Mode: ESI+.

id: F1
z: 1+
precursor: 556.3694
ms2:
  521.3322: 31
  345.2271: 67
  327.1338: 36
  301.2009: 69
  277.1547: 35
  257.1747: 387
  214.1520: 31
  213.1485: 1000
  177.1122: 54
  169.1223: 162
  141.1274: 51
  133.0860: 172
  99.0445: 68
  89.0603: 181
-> C26H54NO11+; most likely C26H50O11 as [M+NH4]+. No structure assigned. (p = 0.97). Eluted at 2172 s.
Peak assignments: 89.0603 C4H9O2+ | 99.0445 C5H7O2+ | 133.0860 C6H13O3+ | 141.1274 C9H17O+ | 169.1223 C10H17O2+ | 177.1122 C8H17O4+ | 213.1485 C12H21O3+ | 257.1747 C14H25O4+ | 301.2009 C16H29O5+

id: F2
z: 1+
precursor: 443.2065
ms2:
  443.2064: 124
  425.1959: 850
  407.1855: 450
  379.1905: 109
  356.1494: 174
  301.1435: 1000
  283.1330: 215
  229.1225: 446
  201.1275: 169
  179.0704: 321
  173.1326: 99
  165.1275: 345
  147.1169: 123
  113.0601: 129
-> Composition C25H31O7+; not identified further. (p = 0.99). Eluted at 2157 s.
Peak assignments: 113.0601 C6H9O2+ | 147.1169 C11H15+ | 165.1275 C11H17O+ | 173.1326 C13H17+ | 179.0704 C10H11O3+ | 201.1275 C14H17O+ | 229.1225 C15H17O2+ | 283.1330 C18H19O3+ | 301.1435 C18H21O4+ | 379.1905 C24H27O4+ | 407.1855 C25H27O5+ | 425.1959 C25H29O6+ | 443.2064 C25H31O7+ precursor

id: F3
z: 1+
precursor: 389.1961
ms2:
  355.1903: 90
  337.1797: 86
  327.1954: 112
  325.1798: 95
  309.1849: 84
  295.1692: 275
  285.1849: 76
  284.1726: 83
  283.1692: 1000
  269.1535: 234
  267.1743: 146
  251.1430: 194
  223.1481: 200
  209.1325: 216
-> Composition C22H29O6+; not identified further. (p = 0.97). Eluted at 2158 s.
Peak assignments: 209.1325 C16H17+ | 223.1481 C17H19+ | 251.1430 C18H19O+ | 267.1743 C19H23O+ | 269.1535 C18H21O2+ | 283.1692 C19H23O2+ | 285.1849 C19H25O2+ | 295.1692 C20H23O2+ | 309.1849 C21H25O2+ | 325.1798 C21H25O3+ | 327.1954 C21H27O3+

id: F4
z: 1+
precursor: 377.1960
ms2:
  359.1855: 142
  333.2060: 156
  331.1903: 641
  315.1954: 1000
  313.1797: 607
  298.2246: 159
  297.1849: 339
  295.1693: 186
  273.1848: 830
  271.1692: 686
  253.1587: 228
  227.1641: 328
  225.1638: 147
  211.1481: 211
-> C21H29O6+; most likely C21H28O6 as [M+H]+. No structure assigned. (p = 0.91). Eluted at 2182 s.
Peak assignments: 211.1481 C16H19+ | 225.1638 C17H21+ | 227.1641 C13H23O3+ | 253.1587 C18H21O+ | 271.1692 C18H23O2+ | 273.1848 C18H25O2+ | 295.1693 C20H23O2+ | 297.1849 C20H25O2+ | 313.1797 C20H25O3+ | 315.1954 C20H27O3+ | 331.1903 C20H27O4+ | 333.2060 C20H29O4+ | 359.1855 C21H27O5+

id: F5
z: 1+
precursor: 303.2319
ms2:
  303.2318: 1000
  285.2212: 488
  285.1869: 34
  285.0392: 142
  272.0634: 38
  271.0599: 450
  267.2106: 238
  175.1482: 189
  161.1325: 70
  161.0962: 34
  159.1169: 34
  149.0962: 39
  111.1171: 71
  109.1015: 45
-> Composition C20H31O2+; not identified further. (p = 1.00). Eluted at 2169 s.
Peak assignments: 109.1015 C8H13+ | 111.1171 C8H15+ | 149.0962 C10H13O+ | 159.1169 C12H15+ | 161.0962 C11H13O+ | 161.1325 C12H17+ | 175.1482 C13H19+ | 267.2106 C20H27+ | 285.2212 C20H29O+ | 303.2318 C20H31O2+ precursor
Candidates for C20H30O2 [M+H]+, with the chance of each: Mibolerone, CC1CC2=CC(=O)CCC2C2CCC3(C)C(CCC3(C)O)C12 10% | CC(O)C1CCC2C3CCC4=CC(=O)CC4(C)C3CCC12C 6% | Norethandrolone, CCC1(O)CCC2C3CCC4=CC(=O)CCC4C3CCC21C 4% | other 80%

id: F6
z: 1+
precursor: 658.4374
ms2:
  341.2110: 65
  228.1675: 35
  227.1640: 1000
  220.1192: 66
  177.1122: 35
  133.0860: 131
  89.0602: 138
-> C31H64NO13+; most likely C31H60O13 as [M+NH4]+. No structure assigned. (p = 0.98). Eluted at 2187 s.
Peak assignments: 89.0602 C4H9O2+ | 133.0860 C6H13O3+ | 220.1192 C9H18NO5+ | 227.1640 C13H23O3+ | 341.2110 C22H29O3+
Candidates for C31H60O13 [M+NH4]+, with the chance of each: CC(=O)CCCCCCCCC(=O)OCCOCCOCCOCCOCCOCCOCCOCCOCCOCCO (in silico) 13% | C=C(CCCCCCCCC(=O)O)OCCOCCOCCOCCOCCOCCOCCOCCOCCOCCO (in silico) 4% | other 83%

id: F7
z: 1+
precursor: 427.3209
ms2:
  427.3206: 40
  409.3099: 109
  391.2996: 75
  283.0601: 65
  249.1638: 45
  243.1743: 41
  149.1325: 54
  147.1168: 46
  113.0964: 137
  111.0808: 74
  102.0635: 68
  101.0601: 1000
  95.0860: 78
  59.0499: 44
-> Level 4: C28H43O3+. Eluted at 2173 s.
Peak assignments: 59.0499 C3H7O+ | 95.0860 C7H11+ | 101.0601 C5H9O2+ | 111.0808 C7H11O+ | 113.0964 C7H13O+ | 147.1168 C11H15+ | 149.1325 C11H17+ | 243.1743 C17H23O+ | 391.2996 C28H39O+ | 409.3099 C28H41O2+ | 427.3206 C28H43O3+ precursor

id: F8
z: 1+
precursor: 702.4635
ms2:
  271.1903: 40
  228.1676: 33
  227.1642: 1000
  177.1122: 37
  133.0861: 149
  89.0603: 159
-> C33H68NO14+; most likely C33H64O14 as [M+NH4]+. No structure assigned. (p = 0.98). Eluted at 2167 s.
Peak assignments: 89.0603 C4H9O2+ | 133.0861 C6H13O3+ | 227.1642 C13H23O3+ | 271.1903 C15H27O4+

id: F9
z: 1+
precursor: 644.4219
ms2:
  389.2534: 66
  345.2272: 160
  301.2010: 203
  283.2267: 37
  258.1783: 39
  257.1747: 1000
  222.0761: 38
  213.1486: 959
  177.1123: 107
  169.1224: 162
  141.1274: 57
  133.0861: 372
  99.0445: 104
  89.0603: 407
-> C30H62NO13+; most likely C30H58O13 as [M+NH4]+. No structure assigned. (p = 0.91). Eluted at 2185 s.
Peak assignments: 89.0603 C4H9O2+ | 99.0445 C5H7O2+ | 133.0861 C6H13O3+ | 141.1274 C9H17O+ | 169.1224 C10H17O2+ | 177.1123 C8H17O4+ | 213.1486 C12H21O3+ | 257.1747 C14H25O4+ | 301.2010 C16H29O5+ | 345.2272 C18H33O6+

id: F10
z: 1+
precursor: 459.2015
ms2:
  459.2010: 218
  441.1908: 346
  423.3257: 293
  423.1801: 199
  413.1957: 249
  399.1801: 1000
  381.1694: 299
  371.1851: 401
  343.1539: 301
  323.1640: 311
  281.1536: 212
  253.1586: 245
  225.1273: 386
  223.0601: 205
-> Composition C25H31O8+; not identified further. (p = 1.00). Eluted at 2171 s.
Peak assignments: 223.0601 C11H11O5+ | 225.1273 C16H17O+ | 253.1586 C18H21O+ | 281.1536 C19H21O2+ | 323.1640 C21H23O3+ | 343.1539 C20H23O5+ | 371.1851 C22H27O5+ | 381.1694 C23H25O5+ | 399.1801 C23H27O6+ | 413.1957 C24H29O6+ | 423.1801 C25H27O6+ | 441.1908 C25H29O7+ | 459.2010 C25H31O8+ precursor

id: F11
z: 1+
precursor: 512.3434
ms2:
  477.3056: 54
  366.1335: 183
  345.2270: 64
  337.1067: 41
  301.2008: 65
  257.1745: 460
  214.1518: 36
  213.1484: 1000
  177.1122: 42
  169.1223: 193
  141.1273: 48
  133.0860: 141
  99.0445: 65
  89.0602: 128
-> C24H50NO10+; most likely C24H46O10 as [M+NH4]+. No structure assigned. (p = 0.91). Eluted at 2172 s.
Peak assignments: 89.0602 C4H9O2+ | 99.0445 C5H7O2+ | 133.0860 C6H13O3+ | 141.1273 C9H17O+ | 169.1223 C10H17O2+ | 177.1122 C8H17O4+ | 213.1484 C12H21O3+ | 257.1745 C14H25O4+ | 477.3056 C24H45O9+

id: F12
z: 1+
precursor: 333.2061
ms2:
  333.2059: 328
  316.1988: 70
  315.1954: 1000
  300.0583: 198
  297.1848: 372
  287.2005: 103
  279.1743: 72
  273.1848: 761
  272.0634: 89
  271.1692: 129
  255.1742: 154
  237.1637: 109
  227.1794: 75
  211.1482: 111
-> C20H29O4+; most likely C20H28O4 as [M+H]+. No structure assigned. (p = 0.92). Eluted at 2187 s.
Peak assignments: 211.1482 C16H19+ | 227.1794 C17H23+ | 237.1637 C18H21+ | 255.1742 C18H23O+ | 271.1692 C18H23O2+ | 273.1848 C18H25O2+ | 279.1743 C20H23O+ | 287.2005 C19H27O2+ | 297.1848 C20H25O2+ | 315.1954 C20H27O3+ | 333.2059 C20H29O4+ precursor

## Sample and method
Species: Aspergillus nidulans
Acquired on: Q Exactive
Study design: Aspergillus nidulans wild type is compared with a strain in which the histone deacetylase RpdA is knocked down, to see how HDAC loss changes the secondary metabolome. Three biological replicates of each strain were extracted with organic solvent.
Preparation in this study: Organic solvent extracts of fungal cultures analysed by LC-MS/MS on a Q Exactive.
Run details: genotype: wild type; strain: FGSC A4; extract: organic solvent extract
Title: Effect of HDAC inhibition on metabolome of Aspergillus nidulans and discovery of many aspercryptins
